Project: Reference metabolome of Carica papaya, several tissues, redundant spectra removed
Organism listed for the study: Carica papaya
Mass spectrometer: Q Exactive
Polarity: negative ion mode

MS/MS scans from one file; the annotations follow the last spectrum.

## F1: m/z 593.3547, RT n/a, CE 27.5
- 549.3693 | 6
- 508.3588 | 4
- 507.3541 | 23 C26H51O9-
- 490.3463 | 12
- 489.3433 | 74 C26H49O8-
- 345.3007 | 5 C20H41O4-
- 285.0399 | 4
- 284.0333 | 3
- 113.0248 | 6 C5H5O3-
- 101.0245 | 9 C4H5O3-
- 85.0296 | 9 C4H5O2-
- 83.0140 | 5 C4H3O2-
- 73.0296 | 5 C3H5O2-
- 71.0139 | 13 C3H3O2-
- 61.9883 | 12
- 59.0138 | 100 C2H3O2-
## F2: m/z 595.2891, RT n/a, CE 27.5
- 595.2891 | 100 precursor
- 315.0486 | 13 C9H16O10P-
- 280.2361 | 5
- 279.2328 | 61 C18H31O2-
- 241.0118 | 22 C6H10O8P-
- 223.0014 | 10 C6H8O7P-
- 152.9961 | 85 C3H6O5P-
- 96.9698 | 11 H2O4P-
- 78.9591 | 57 O3P-
## F3: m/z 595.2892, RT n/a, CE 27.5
- 595.2889 | 100 precursor
- 415.2259 | 5 C21H36O6P-
- 315.0485 | 8 C9H16O10P-
- 280.2364 | 8
- 279.2328 | 62 C18H31O2-
- 241.0118 | 29 C6H10O8P-
- 223.0004 | 2
- 152.9960 | 58 C3H6O5P-
- 96.9697 | 13 H2O4P-
- 78.9591 | 68 O3P-
- 61.9883 | 2
## F4: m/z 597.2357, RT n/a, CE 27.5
- 597.2355 | 100 precursor
- 437.1914 | 7
- 436.1878 | 40 C24H26N3O5-
- 392.1983 | 3 C23H26N3O3-
- 313.1195 | 11 C17H17N2O4-
- 295.1086 | 5 C17H15N2O3-
- 269.1293 | 5 C16H17N2O2-
- 258.1326 | 4
- 257.1295 | 48 C15H17N2O2-
- 255.1138 | 4 C15H15N2O2-
- 253.0982 | 4 C15H13N2O2-
- 241.0981 | 5 C14H13N2O2-
- 178.0510 | 4 C9H8NO3-
- 160.0406 | 12 C9H6NO2-
- 150.0563 | 6 C8H8NO2-
- 136.0770 | 17 C8H10NO-
- 134.0614 | 7 C8H8NO-
- 124.0770 | 5 C7H10NO-
- 108.0457 | 10 C6H6NO-
- 106.0664 | 15 C7H8N-
- 61.9883 | 4
- 59.0139 | 4 C2H3O2-
## F5: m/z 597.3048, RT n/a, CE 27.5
- 597.3046 | 100 precursor
- 315.0485 | 11 C9H16O10P-
- 282.2519 | 8
- 281.2486 | 65 C18H33O2-
- 241.0119 | 23 C6H10O8P-
- 223.0013 | 9 C6H8O7P-
- 152.9961 | 81 C3H6O5P-
- 96.9698 | 11 H2O4P-
- 78.9591 | 58 O3P-
- 61.9882 | 3
## F6: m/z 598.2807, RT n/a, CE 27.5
- 598.2807 | 44 precursor
- 580.2701 | 7 C28H42N3O8S-
- 469.2360 | 4 C26H33N2O6-
- 325.1837 | 4
- 273.0919 | 5
- 272.0887 | 100 C10H14N3O6-
- 254.0783 | 48 C10H12N3O5-
- 210.0886 | 16 C9H12N3O3-
- 179.0463 | 18 C8H7N2O3-
- 167.0826 | 4 C8H11N2O2-
- 146.0460 | 7 C5H8NO4-
- 143.0465 | 77 C5H7N2O3-
- 135.0565 | 7 C7H7N2O-
- 128.0356 | 63 C5H6NO3-
- 101.0722 | 4 C4H9N2O-
- 99.0566 | 19 C4H7N2O-
- 87.0564 | 4 C3H7N2O-
- 86.0249 | 10 C3H4NO2-
- 74.0248 | 21 C2H4NO2-
- 61.9883 | 15
- 59.0139 | 5
- 58.0297 | 13 C2H4NO-
## F7: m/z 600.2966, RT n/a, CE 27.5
- 600.2971 | 100 precursor
- 582.2903 | 12
- 471.2519 | 9
- 327.1998 | 10 C18H31O3S-
- 293.2117 | 6 C18H29O3-
- 272.0885 | 62 C10H14N3O6-
- 254.0783 | 40 C10H12N3O5-
- 210.0885 | 17 C9H12N3O3-
- 179.0461 | 24 C8H7N2O3-
- 167.0829 | 6 C8H11N2O2-
- 153.0670 | 6 C7H9N2O2-
- 146.0460 | 9 C5H8NO4-
- 143.0464 | 73 C5H7N2O3-
- 135.0567 | 9 C7H7N2O-
- 128.0356 | 55 C5H6NO3-
- 99.0566 | 22 C4H7N2O-
- 86.0249 | 11 C3H4NO2-
- 74.0248 | 22 C2H4NO2-
- 71.0138 | 10 C3H3O2-
- 61.9883 | 56
- 59.0138 | 28 C2H3O2-
- 58.0298 | 12 C2H4NO-
## F8: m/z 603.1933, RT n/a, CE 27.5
- 603.1930 | 96 precursor
- 446.1739 | 13
- 445.1714 | 100 C20H29O11-
- 427.1604 | 14 C20H27O10-
- 287.1499 | 35 C14H23O6-
- 269.1398 | 9 C14H21O5-
- 227.1289 | 44 C12H19O4-
- 225.1493 | 11 C13H21O3-
- 209.1180 | 7 C12H17O3-
- 207.1395 | 6 C13H19O2-
- 175.0250 | 83 C6H7O6-
- 157.0144 | 34 C6H5O5-
- 139.0040 | 13
- 115.0039 | 69 C4H3O4-
- 113.0247 | 15 C5H5O3-
- 111.0090 | 9 C5H3O3-
- 87.0089 | 34 C3H3O3-
- 85.0296 | 9 C4H5O2-
- 83.0141 | 10 C4H3O2-
- 73.0295 | 6 C3H5O2-
- 71.0139 | 20 C3H3O2-
- 59.0138 | 94 C2H3O2-

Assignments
F1 (593.3547): Ion formula C29H53O12-; adduct and structure open.
F2 (595.2891): LPI 18:2, C27H49O12P, [M-H]-; lysophosphatidylinositol by its class-specific fragments.
F3 (595.2892): Lipid: LPI 18:2 (C27H49O12P, [M-H]-). Double-bond position and branching are not determined.
F4 (597.2357): Ion formula C33H33N4O7-; adduct and structure open. Class: Tetrapyrroles and derivatives. (p = 1.00)
F5 (597.3048): Level 3: LPI 18:1 | C27H51O12P | [M-H]-. The chain is known only by its carbons and double bonds.
F6 (598.2807): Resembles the [M-H]- spectrum of 14,15-LTC4 (LMFA03020031) (CCCCCC(O)C(C=CC=CC=CCC=CCCCC(=O)O)SCC(N=C(O)CCC(N)C(=O)O)C(O)=NCC(=O)O, m/z 624.2960); the precursor differs by -C2H2. Formula C28H45N3O9S, [M-H]-. Suggests C2H2 fewer. The formula is firmer than the structure.
F7 (600.2966): Ion formula C28H46N3O9S-; adduct and structure open. Class: Carboxylic acids and derivatives. (p = 0.98)
F8 (603.1933): Best ion formula, uncertain: C26H35O16-. (p = 0.89)
